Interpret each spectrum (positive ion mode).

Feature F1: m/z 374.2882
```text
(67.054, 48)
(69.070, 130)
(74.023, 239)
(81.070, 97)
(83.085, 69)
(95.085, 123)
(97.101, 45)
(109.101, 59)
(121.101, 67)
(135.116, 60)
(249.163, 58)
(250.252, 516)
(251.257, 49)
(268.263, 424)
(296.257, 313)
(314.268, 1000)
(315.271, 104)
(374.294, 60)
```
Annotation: Likely formula C20H39NO5 ([M+H]+, ion C20H40NO5+). Confidence 0.96. Retention 7.2 min.
Peak assignments: 67.054 C5H7+; 69.070 C5H9+; 74.023 C2H4NO2+; 81.070 C6H9+; 83.085 C6H11+; 95.085 C7H11+; 97.101 C7H13+; 109.101 C8H13+; 135.116 C10H15+; 250.252 C17H32N+; 268.263 C17H34NO+; 296.257 C18H34NO2+ loss of C2H6O3; 314.268 C18H36NO3+ loss of C2H4O2
Possible structures for C20H39NO5 [M+H]+ (probability): CCCCCCCCCCCCCC(CC(O)C(N)C(=O)O)OC(C)=O (in silico), p=12%; none of these, p=88%

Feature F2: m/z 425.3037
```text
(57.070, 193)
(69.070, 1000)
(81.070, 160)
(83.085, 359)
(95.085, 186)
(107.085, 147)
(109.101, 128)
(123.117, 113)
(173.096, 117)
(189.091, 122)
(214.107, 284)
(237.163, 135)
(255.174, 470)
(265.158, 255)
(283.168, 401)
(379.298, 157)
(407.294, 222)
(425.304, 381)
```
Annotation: Ion formula C28H41O3+; adduct and structure open. Confidence 0.99. Retention 7.2 min.
Peak assignments: 57.070 C4H9+; 69.070 C5H9+; 81.070 C6H9+; 83.085 C6H11+; 95.085 C7H11+; 107.085 C8H11+; 109.101 C8H13+; 123.117 C9H15+; 173.096 C12H13O+; 189.091 C12H13O2+; 237.163 C18H21+; 255.174 C18H23O+; 265.158 C19H21O+; 283.168 C19H23O2+; 379.298 C27H39O+ loss of CH2O2; 407.294 C28H39O2+ loss of H2O; 425.304 precursor

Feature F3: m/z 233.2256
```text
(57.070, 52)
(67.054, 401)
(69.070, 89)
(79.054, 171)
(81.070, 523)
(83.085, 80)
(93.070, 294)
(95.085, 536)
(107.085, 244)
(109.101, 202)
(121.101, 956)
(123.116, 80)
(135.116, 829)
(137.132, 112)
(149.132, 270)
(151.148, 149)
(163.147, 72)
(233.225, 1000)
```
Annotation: Ion formula C17H29+; adduct and structure open. Confidence 1.00. Retention 7.2 min.
Peak assignments: 57.070 C4H9+; 67.054 C5H7+; 69.070 C5H9+; 79.054 C6H7+; 81.070 C6H9+; 83.085 C6H11+; 93.070 C7H9+; 95.085 C7H11+; 107.085 C8H11+; 109.101 C8H13+; 123.116 C9H15+; 135.116 C10H15+ loss of C7H14; 137.132 C10H17+ loss of C7H12; 149.132 C11H17+ loss of C6H12; 151.148 C11H19+ loss of C6H10; 163.147 C12H19+ loss of C5H10; 233.225 precursor

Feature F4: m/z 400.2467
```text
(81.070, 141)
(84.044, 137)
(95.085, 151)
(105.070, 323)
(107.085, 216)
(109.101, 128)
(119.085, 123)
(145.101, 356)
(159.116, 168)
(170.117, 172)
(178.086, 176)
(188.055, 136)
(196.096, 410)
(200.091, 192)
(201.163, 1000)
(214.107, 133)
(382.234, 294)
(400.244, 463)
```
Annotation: Tentative: Altersetin (C24H33NO4, [M+H]+), CC=CC=CC1C=CC2CC(C)CCC2C1(C)C(O)=C1C(=O)C(C(C)O)N=C1O, or a close isomer. Alternative with the same formula: CC=CC=CC1C=CC2CC(C)CCC2C1(C)C(=O)c1c(O)[nH]c(C(C)O)c1O. Retention 7.2 min.
Peak assignments: 81.070 C6H9+; 84.044 C4H6NO+; 95.085 C7H11+; 105.070 C8H9+; 107.085 C8H11+; 109.101 C8H13+; 119.085 C9H11+; 145.101 C11H13+; 159.116 C12H15+; 178.086 C10H12NO2+; 196.096 C10H14NO3+; 201.163 C15H21+; 400.244 precursor

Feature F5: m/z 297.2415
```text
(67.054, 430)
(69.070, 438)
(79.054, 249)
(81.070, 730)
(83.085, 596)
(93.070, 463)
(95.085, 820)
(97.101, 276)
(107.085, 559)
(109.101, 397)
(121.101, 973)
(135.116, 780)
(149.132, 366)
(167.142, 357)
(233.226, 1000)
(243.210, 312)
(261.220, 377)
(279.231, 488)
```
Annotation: Ion formula C18H33O3+; adduct and structure open. Confidence 1.00. Retention 7.2 min.
Peak assignments: 67.054 C5H7+; 69.070 C5H9+; 79.054 C6H7+; 81.070 C6H9+; 83.085 C6H11+; 93.070 C7H9+; 95.085 C7H11+; 97.101 C7H13+; 107.085 C8H11+; 109.101 C8H13+; 135.116 C10H15+; 149.132 C11H17+; 167.142 C11H19O+; 233.226 C17H29+ loss of CH2O2 + H2O; 243.210 C18H27+ loss of 3 H2O; 261.220 C18H29O+ loss of 2 H2O; 279.231 C18H31O2+ loss of H2O

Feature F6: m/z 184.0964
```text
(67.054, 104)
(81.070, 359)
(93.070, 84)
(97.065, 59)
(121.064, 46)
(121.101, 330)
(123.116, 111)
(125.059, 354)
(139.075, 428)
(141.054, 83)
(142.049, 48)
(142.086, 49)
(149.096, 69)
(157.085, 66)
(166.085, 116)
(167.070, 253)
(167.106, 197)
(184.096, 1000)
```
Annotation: Ion formula C9H14NO3+; adduct and structure open. Confidence 1.00. Retention 7.2 min.
Peak assignments: 67.054 C5H7+; 81.070 C6H9+; 93.070 C7H9+ loss of C2H5NO3; 97.065 C6H9O+ loss of C3H5NO2; 121.064 C8H9O+ loss of CH5NO2; 125.059 C7H9O2+ loss of C2H5NO; 139.075 C8H11O2+ loss of CH3NO; 141.054 C7H9O3+ loss of C2H5N; 142.049 C6H8NO3+ loss of C3H6; 142.086 C7H12NO2+ loss of C2H2O; 157.085 C8H13O3+ loss of HCN; 166.085 C9H12NO2+ loss of H2O; 167.070 C9H11O3+ loss of NH3; 184.096 precursor
Possible structures for C9H13NO3 [M+H]+ (probability): 3-Aipta, CC(=O)C1=C(O)C(C(C)C)NC1=O, p=17%; none of these, p=83%

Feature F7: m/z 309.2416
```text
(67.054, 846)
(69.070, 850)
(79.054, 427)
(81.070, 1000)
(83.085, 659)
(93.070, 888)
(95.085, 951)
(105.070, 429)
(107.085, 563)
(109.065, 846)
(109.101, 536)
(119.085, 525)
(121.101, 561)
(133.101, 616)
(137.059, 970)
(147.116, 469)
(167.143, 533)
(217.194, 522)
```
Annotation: Ion formula C19H33O3+; adduct and structure open. Confidence 1.00. Retention 7.2 min.
Peak assignments: 67.054 C5H7+; 69.070 C5H9+; 79.054 C6H7+; 81.070 C6H9+; 83.085 C6H11+; 93.070 C7H9+; 95.085 C7H11+; 105.070 C8H9+; 107.085 C8H11+; 109.065 C7H9O+; 109.101 C8H13+; 119.085 C9H11+; 133.101 C10H13+; 137.059 C8H9O2+; 147.116 C11H15+; 167.143 C11H19O+; 217.194 C16H25+ loss of C3H8O3

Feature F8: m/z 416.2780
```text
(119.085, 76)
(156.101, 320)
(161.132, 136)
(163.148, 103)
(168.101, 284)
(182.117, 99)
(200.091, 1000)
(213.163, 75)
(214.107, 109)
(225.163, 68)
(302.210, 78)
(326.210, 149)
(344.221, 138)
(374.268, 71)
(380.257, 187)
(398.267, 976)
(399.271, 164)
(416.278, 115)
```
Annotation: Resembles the [M+H]+ spectrum of a known compound (CCC(C)c1c(O)c(C(=O)C2C3C(C)CC(C)CC3C=CC2C2(C)OC2C)c(O)n1C, m/z 430.2952); the precursor differs by -CH2. So [M+H]+ of C25H37NO4. Reads as one CH2 fewer (demethylated form or lower homolog). Retention 7.3 min.
Peak assignments: 119.085 C9H11+; 156.101 C8H14NO2+; 161.132 C12H17+; 163.148 C12H19+; 168.101 C9H14NO2+; 182.117 C10H16NO2+; 200.091 C9H14NO4+; 213.163 C16H21+; 214.107 C10H16NO4+; 225.163 C17H21+; 302.210 C19H28NO2+; 326.210 C21H28NO2+ loss of C4H10O2; 344.221 C21H30NO3+ loss of C4H8O; 374.268 C23H36NO3+ loss of C2H2O; 380.257 C25H34NO2+ loss of 2 H2O; 398.267 C25H36NO3+ loss of H2O; 416.278 precursor

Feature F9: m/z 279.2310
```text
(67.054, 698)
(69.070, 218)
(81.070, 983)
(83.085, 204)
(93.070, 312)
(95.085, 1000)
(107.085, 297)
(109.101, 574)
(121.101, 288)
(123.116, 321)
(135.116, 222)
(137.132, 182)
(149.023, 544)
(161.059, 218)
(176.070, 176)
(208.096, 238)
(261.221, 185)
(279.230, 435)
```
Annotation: Ion formula C18H31O2+; adduct and structure open. Confidence 1.00. Retention 7.3 min.
Peak assignments: 67.054 C5H7+; 69.070 C5H9+; 81.070 C6H9+; 83.085 C6H11+; 93.070 C7H9+; 95.085 C7H11+; 107.085 C8H11+; 109.101 C8H13+; 123.116 C9H15+; 135.116 C10H15+; 137.132 C10H17+; 261.221 C18H29O+ loss of H2O; 279.230 precursor

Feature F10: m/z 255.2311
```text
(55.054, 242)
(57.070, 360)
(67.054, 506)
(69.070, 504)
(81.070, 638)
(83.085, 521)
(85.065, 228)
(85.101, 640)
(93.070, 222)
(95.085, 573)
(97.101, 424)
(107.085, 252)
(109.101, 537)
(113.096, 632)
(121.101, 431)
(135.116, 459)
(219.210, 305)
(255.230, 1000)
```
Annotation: Likely formula C16H30O2 ([M+H]+, ion C16H31O2+). Confidence 0.95. Retention 7.3 min.
Peak assignments: 55.054 C4H7+; 57.070 C4H9+; 67.054 C5H7+; 69.070 C5H9+; 81.070 C6H9+; 83.085 C6H11+; 85.065 C5H9O+; 85.101 C6H13+; 93.070 C7H9+; 95.085 C7H11+; 97.101 C7H13+; 107.085 C8H11+; 109.101 C8H13+; 113.096 C7H13O+; 135.116 C10H15+; 219.210 C16H27+ loss of 2 H2O; 255.230 precursor

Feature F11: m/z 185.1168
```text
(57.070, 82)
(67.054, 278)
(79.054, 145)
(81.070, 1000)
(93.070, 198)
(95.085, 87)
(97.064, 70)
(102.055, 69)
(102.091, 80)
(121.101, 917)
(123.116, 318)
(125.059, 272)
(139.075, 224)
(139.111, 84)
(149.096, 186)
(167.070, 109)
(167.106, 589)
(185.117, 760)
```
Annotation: Likely formula C10H16O3 ([M+H]+, ion C10H17O3+). Confidence 0.94. Retention 7.3 min.
Peak assignments: 57.070 C4H9+; 67.054 C5H7+; 79.054 C6H7+; 81.070 C6H9+; 93.070 C7H9+ loss of C3H8O3; 95.085 C7H11+ loss of C3H6O3; 97.064 C6H9O+ loss of C4H8O2; 123.116 C9H15+ loss of CH2O3; 125.059 C7H9O2+ loss of C3H8O; 139.075 C8H11O2+ loss of C2H6O; 139.111 C9H15O+ loss of CH2O2; 149.096 C10H13O+ loss of 2 H2O; 167.106 C10H15O2+ loss of H2O; 185.117 precursor

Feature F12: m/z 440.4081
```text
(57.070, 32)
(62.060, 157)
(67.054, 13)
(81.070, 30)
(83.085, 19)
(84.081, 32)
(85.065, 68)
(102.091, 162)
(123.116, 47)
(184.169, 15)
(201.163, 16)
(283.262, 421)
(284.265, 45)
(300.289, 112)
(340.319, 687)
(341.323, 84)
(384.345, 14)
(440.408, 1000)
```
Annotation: Likely formula C27H53NO3 ([M+H]+, ion C27H54NO3+). Class: Fatty Acyls. Confidence 0.98. Retention 7.3 min.
Peak assignments: 57.070 C4H9+; 62.060 C2H8NO+; 81.070 C6H9+; 84.081 C5H10N+; 85.065 C5H9O+; 102.091 C5H12NO+; 123.116 C9H15+; 283.262 C18H35O2+; 300.289 C18H38NO2+; 340.319 C21H42NO2+; 440.408 precursor
Possible structures for C27H53NO3 [M+H]+ (probability): CCCCCCCCCCCCCCCC(=O)OCCN1C(C)(C)CC(O)CC1(C)C (in silico), p=20%; none of these, p=80%

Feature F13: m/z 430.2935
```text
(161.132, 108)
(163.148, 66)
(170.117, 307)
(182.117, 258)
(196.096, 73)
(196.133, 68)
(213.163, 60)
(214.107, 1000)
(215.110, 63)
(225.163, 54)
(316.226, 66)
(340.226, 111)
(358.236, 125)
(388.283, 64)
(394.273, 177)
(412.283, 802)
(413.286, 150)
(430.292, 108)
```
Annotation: Level 2: C26H39NO4 | [M+H]+ | CCC(C)c1c(O)c(C(=O)C2C3C(C)CC(C)CC3C=CC2C2(C)OC2C)c(O)n1C. Retention 7.3 min.
Peak assignments: 161.132 C12H17+; 163.148 C12H19+; 170.117 C9H16NO2+; 182.117 C10H16NO2+; 196.096 C10H14NO3+; 196.133 C11H18NO2+; 213.163 C16H21+; 214.107 C10H16NO4+; 225.163 C17H21+; 316.226 C20H30NO2+; 340.226 C22H30NO2+ loss of C4H10O2; 358.236 C22H32NO3+ loss of C4H8O; 388.283 C24H38NO3+ loss of C2H2O; 394.273 C26H36NO2+ loss of 2 H2O; 412.283 C26H38NO3+ loss of H2O; 430.292 precursor

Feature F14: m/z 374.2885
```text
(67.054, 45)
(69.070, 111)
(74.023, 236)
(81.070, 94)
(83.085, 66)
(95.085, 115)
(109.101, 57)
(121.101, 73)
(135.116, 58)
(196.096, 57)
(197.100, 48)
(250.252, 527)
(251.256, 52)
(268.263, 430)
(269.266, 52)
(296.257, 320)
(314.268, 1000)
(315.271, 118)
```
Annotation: Likely formula C20H39NO5 ([M+H]+, ion C20H40NO5+). Class: Carboxylic acids and derivatives. Confidence 0.96. Retention 7.3 min.
Peak assignments: 67.054 C5H7+; 69.070 C5H9+; 74.023 C2H4NO2+; 81.070 C6H9+; 83.085 C6H11+; 95.085 C7H11+; 109.101 C8H13+; 135.116 C10H15+; 196.096 C10H14NO3+; 250.252 C17H32N+; 268.263 C17H34NO+; 296.257 C18H34NO2+ loss of C2H6O3; 314.268 C18H36NO3+ loss of C2H4O2
Possible structures for C20H39NO5 [M+H]+ (probability): CCCCCCCCCCCCCC(CC(O)C(N)C(=O)O)OC(C)=O (in silico), p=12%; none of these, p=88%

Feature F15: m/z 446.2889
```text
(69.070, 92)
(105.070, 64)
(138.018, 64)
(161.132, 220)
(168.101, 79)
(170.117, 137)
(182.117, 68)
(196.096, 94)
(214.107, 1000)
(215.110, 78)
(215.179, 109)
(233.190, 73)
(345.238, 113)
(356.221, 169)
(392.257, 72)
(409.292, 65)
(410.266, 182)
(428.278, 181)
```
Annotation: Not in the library, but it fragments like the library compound (CCC(C)c1c(O)c(C(=O)C2C3C(C)CC(C)CC3C=CC2C2(C)OC2C)c(O)n1C) offset by +15.9949 = +O. Formula C26H39NO5, [M+H]+. The scaffold is a hypothesis. Retention 7.4 min.
Peak assignments: 69.070 C5H9+; 105.070 C8H9+; 161.132 C12H17+; 168.101 C9H14NO2+; 170.117 C9H16NO2+; 182.117 C10H16NO2+; 196.096 C10H14NO3+; 214.107 C10H16NO4+; 215.179 C16H23+; 233.190 C16H25O+; 356.221 C22H30NO3+ loss of C4H10O2; 428.278 C26H38NO4+ loss of H2O

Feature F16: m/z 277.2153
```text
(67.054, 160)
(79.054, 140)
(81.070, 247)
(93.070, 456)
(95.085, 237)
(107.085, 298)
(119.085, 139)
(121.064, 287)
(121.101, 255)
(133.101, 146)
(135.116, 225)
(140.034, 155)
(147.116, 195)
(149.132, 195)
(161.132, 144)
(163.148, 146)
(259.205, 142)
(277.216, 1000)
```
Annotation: Ion formula C18H29O2+; adduct and structure open. Confidence 1.00. Retention 7.4 min.
Peak assignments: 67.054 C5H7+; 79.054 C6H7+; 81.070 C6H9+; 93.070 C7H9+; 95.085 C7H11+; 107.085 C8H11+; 119.085 C9H11+; 121.064 C8H9O+; 133.101 C10H13+; 135.116 C10H15+; 147.116 C11H15+; 149.132 C11H17+; 161.132 C12H17+; 163.148 C12H19+; 259.205 C18H27O+ loss of H2O; 277.216 precursor

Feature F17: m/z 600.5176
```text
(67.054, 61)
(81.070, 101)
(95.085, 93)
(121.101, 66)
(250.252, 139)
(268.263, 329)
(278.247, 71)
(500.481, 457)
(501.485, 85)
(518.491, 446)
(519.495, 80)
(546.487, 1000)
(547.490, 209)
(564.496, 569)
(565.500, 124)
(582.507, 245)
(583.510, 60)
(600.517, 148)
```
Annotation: Likely formula C35H69NO6 ([M+H]+, ion C35H70NO6+). Confidence 0.93. Retention 7.4 min.
Peak assignments: 67.054 C5H7+; 81.070 C6H9+; 95.085 C7H11+; 250.252 C17H32N+; 268.263 C17H34NO+; 278.247 C18H32NO+; 500.481 C34H62NO+; 518.491 C34H64NO2+ loss of CH6O4; 546.487 C35H64NO3+ loss of 3 H2O; 564.496 C35H66NO4+ loss of 2 H2O; 582.507 C35H68NO5+ loss of H2O; 600.517 precursor

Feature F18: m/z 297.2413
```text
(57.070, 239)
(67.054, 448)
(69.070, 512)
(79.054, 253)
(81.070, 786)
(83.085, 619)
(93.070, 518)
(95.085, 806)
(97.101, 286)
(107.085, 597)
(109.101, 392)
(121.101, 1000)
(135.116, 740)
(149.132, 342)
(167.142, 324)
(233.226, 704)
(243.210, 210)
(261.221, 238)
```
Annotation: Ion formula C18H33O3+; adduct and structure open. Confidence 1.00. Retention 7.4 min.
Peak assignments: 57.070 C4H9+; 67.054 C5H7+; 69.070 C5H9+; 79.054 C6H7+; 81.070 C6H9+; 83.085 C6H11+; 93.070 C7H9+; 95.085 C7H11+; 97.101 C7H13+; 107.085 C8H11+; 109.101 C8H13+; 135.116 C10H15+; 149.132 C11H17+; 167.142 C11H19O+; 233.226 C17H29+ loss of CH2O2 + H2O; 243.210 C18H27+ loss of 3 H2O; 261.221 C18H29O+ loss of 2 H2O

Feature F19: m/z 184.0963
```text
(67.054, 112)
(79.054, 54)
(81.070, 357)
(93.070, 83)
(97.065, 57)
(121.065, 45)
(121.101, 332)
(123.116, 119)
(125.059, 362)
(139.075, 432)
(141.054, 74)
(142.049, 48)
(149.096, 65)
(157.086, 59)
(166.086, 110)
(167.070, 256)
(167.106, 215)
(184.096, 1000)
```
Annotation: Ion formula C9H14NO3+; adduct and structure open. Confidence 1.00. Retention 7.4 min.
Peak assignments: 67.054 C5H7+; 79.054 C6H7+; 81.070 C6H9+; 93.070 C7H9+ loss of C2H5NO3; 97.065 C6H9O+ loss of C3H5NO2; 121.065 C8H9O+ loss of CH5NO2; 125.059 C7H9O2+ loss of C2H5NO; 139.075 C8H11O2+ loss of CH3NO; 141.054 C7H9O3+ loss of C2H5N; 142.049 C6H8NO3+ loss of C3H6; 157.086 C8H13O3+ loss of HCN; 166.086 C9H12NO2+ loss of H2O; 167.070 C9H11O3+ loss of NH3; 184.096 precursor
Possible structures for C9H13NO3 [M+H]+ (probability): 3-Aipta, CC(=O)C1=C(O)C(C(C)C)NC1=O, p=17%; none of these, p=83%

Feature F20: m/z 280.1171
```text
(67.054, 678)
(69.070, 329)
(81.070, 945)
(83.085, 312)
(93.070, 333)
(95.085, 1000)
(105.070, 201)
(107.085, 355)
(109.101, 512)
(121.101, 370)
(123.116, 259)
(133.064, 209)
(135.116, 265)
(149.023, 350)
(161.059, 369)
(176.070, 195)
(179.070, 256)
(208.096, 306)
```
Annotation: Tentative composition C14H18NO5+. Confidence 0.64. Retention 7.4 min.
Peak assignments: 67.054 C5H7+; 69.070 C5H9+; 81.070 C6H9+; 83.085 C6H11+; 93.070 C7H9+; 95.085 C7H11+; 105.070 C8H9+; 107.085 C8H11+; 109.101 C8H13+; 123.116 C9H15+; 133.064 C9H9O+; 135.116 C10H15+; 149.023 C8H5O3+; 161.059 C10H9O2+; 176.070 C10H10NO2+; 179.070 C10H11O3+; 208.096 C11H14NO3+ loss of C3H4O2
Possible structures for C14H17NO5 [M+H]+ (probability): C=C1C(O)C2(C(=O)N1OC)C(=CCC)C=CC(=O)C2O, p=21%; none of these, p=79%

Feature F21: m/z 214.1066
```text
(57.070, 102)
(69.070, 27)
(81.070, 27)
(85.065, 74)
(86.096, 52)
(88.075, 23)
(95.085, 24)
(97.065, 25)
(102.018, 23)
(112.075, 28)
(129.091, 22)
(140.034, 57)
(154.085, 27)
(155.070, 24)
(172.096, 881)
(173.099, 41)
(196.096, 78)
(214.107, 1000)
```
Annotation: Ion formula C10H16NO4+; adduct and structure open. Confidence 1.00. Retention 7.4 min.
Peak assignments: 57.070 C4H9+; 85.065 C5H9O+; 86.096 C5H12N+; 140.034 C6H6NO3+ loss of C4H10O; 172.096 C8H14NO3+ loss of C2H2O; 196.096 C10H14NO3+ loss of H2O; 214.107 precursor

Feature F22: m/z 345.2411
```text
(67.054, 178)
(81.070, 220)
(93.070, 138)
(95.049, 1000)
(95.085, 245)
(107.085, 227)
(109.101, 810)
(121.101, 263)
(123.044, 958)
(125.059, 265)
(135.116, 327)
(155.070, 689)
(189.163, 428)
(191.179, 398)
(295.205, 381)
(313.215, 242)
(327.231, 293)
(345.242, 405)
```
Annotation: Ion formula C22H33O3+; adduct and structure open. Confidence 1.00. Retention 7.4 min.
Peak assignments: 67.054 C5H7+; 81.070 C6H9+; 93.070 C7H9+; 95.049 C6H7O+; 95.085 C7H11+; 107.085 C8H11+; 109.101 C8H13+; 123.044 C7H7O2+; 125.059 C7H9O2+; 135.116 C10H15+; 155.070 C8H11O3+; 189.163 C14H21+; 191.179 C14H23+; 295.205 C21H27O+ loss of CH6O2; 313.215 C21H29O2+ loss of CH4O; 327.231 C22H31O2+ loss of H2O; 345.242 precursor

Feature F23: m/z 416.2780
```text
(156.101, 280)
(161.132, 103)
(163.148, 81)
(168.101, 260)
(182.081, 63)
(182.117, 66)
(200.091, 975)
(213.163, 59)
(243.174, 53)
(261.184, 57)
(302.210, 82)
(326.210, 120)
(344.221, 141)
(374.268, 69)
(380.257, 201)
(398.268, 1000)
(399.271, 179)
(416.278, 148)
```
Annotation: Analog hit: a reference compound | CCC(C)c1c(O)c(C(=O)C2C3C(C)CC(C)CC3C=CC2C2(C)OC2C)c(O)n1C | [M+H]+ | delta -14.0157 | -CH2. Likely C25H37NO4, observed as [M+H]+. Likely change: one CH2 fewer (demethylated form or lower homolog). Retention 7.4 min.
Peak assignments: 156.101 C8H14NO2+; 161.132 C12H17+; 163.148 C12H19+; 168.101 C9H14NO2+; 182.081 C9H12NO3+; 182.117 C10H16NO2+; 200.091 C9H14NO4+; 213.163 C16H21+; 243.174 C17H23O+; 261.184 C17H25O2+; 302.210 C19H28NO2+; 326.210 C21H28NO2+ loss of C4H10O2; 344.221 C21H30NO3+ loss of C4H8O; 374.268 C23H36NO3+ loss of C2H2O; 380.257 C25H34NO2+ loss of 2 H2O; 398.268 C25H36NO3+ loss of H2O; 416.278 precursor

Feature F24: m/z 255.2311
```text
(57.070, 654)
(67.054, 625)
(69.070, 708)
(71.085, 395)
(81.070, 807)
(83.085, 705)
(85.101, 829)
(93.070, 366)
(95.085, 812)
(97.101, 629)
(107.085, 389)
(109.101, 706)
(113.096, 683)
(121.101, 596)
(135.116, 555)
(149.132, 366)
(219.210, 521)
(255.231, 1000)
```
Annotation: Ion formula C16H31O2+; adduct and structure open. Confidence 1.00. Retention 7.5 min.
Peak assignments: 57.070 C4H9+; 67.054 C5H7+; 69.070 C5H9+; 71.085 C5H11+; 81.070 C6H9+; 83.085 C6H11+; 85.101 C6H13+; 93.070 C7H9+; 95.085 C7H11+; 97.101 C7H13+; 107.085 C8H11+; 109.101 C8H13+; 113.096 C7H13O+; 135.116 C10H15+; 219.210 C16H27+ loss of 2 H2O; 255.231 precursor

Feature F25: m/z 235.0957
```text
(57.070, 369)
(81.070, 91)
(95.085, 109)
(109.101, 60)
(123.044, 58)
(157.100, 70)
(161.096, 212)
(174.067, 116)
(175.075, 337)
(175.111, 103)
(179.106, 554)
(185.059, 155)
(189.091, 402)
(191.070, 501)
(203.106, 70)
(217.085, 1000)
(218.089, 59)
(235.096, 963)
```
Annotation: Likely formula C13H14O4 ([M+H]+, ion C13H15O4+). Confidence 0.82. Retention 7.5 min.
Peak assignments: 57.070 C4H9+; 81.070 C6H9+; 95.085 C7H11+; 123.044 C7H7O2+; 157.100 C12H13+ loss of CH2O4; 161.096 C11H13O+ loss of C2H2O3; 174.067 C11H10O2+•; 175.075 C11H11O2+ loss of C2H4O2; 179.106 C11H15O2+ loss of C2O2; 185.059 C12H9O2+ loss of CH6O2; 189.091 C12H13O2+ loss of CH2O2; 191.070 C11H11O3+ loss of C2H4O; 217.085 C13H13O3+ loss of H2O; 235.096 precursor

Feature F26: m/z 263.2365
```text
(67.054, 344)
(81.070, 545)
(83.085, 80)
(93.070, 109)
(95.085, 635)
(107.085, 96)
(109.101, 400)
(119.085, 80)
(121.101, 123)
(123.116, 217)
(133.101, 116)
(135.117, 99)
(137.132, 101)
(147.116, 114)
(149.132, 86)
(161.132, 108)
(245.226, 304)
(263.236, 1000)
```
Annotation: Ion formula C18H31O+; adduct and structure open. Confidence 1.00. Retention 7.5 min.
Peak assignments: 67.054 C5H7+; 81.070 C6H9+; 83.085 C6H11+; 93.070 C7H9+; 95.085 C7H11+; 107.085 C8H11+; 109.101 C8H13+; 119.085 C9H11+; 123.116 C9H15+; 133.101 C10H13+; 135.117 C10H15+; 137.132 C10H17+; 147.116 C11H15+; 149.132 C11H17+; 161.132 C12H17+; 245.226 C18H29+ loss of H2O; 263.236 precursor

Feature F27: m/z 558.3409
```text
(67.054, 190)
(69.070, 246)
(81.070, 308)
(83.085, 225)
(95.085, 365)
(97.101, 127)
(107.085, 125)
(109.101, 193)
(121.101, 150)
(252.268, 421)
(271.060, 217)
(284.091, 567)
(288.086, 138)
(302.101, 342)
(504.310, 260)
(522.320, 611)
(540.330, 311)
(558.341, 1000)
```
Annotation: Ion formula C32H48NO7+; adduct and structure open. Confidence 0.95. Retention 7.5 min.
Peak assignments: 67.054 C5H7+; 69.070 C5H9+; 81.070 C6H9+; 83.085 C6H11+; 95.085 C7H11+; 97.101 C7H13+; 107.085 C8H11+; 109.101 C8H13+; 252.268 C17H34N+; 271.060 C15H11O5+; 284.091 C16H14NO4+; 288.086 C15H14NO5+; 302.101 C16H16NO5+; 504.310 C32H42NO4+ loss of 3 H2O; 522.320 C32H44NO5+ loss of 2 H2O; 540.330 C32H46NO6+ loss of H2O; 558.341 precursor
Possible structures for C32H47NO7 [M+H]+ (probability): CC(=O)c1c(O)c(C)c(O)c2c1OC1=CC(=O)C(=C(C)NCCCCCCCCCCCCC(C)O)C(O)C12C (in silico), p=11%; none of these, p=89%

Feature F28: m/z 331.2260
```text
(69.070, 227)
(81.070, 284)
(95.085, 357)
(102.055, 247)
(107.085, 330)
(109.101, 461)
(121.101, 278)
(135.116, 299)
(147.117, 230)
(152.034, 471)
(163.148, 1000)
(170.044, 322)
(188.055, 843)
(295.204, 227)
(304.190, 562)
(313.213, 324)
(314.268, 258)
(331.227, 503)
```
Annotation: Ion formula C21H31O3+; adduct and structure open. Confidence 0.97. Retention 7.5 min.
Peak assignments: 69.070 C5H9+; 81.070 C6H9+; 95.085 C7H11+; 107.085 C8H11+; 109.101 C8H13+; 135.116 C10H15+; 147.117 C11H15+; 163.148 C12H19+; 295.204 C21H27O+ loss of 2 H2O; 331.227 precursor

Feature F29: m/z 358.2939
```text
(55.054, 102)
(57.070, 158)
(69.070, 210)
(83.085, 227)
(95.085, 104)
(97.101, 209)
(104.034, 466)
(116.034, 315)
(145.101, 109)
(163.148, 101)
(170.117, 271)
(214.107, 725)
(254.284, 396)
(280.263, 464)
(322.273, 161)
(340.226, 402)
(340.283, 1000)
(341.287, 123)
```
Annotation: Ion formula C20H40NO4+; adduct and structure open. Confidence 0.99. Retention 7.5 min.
Peak assignments: 55.054 C4H7+; 57.070 C4H9+; 69.070 C5H9+; 83.085 C6H11+; 95.085 C7H11+; 97.101 C7H13+; 104.034 C3H6NO3+; 116.034 C4H6NO3+; 145.101 C11H13+; 163.148 C12H19+; 170.117 C9H16NO2+; 254.284 C17H36N+; 280.263 C18H34NO+ loss of C2H6O3; 322.273 C20H36NO2+ loss of 2 H2O; 340.283 C20H38NO3+ loss of H2O

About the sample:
Sample origin: Alternaria
Instrument: Q Exactive
Sample: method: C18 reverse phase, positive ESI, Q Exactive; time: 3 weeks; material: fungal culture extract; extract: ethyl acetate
Dataset: Chemical and Genetic Fungal Diversity
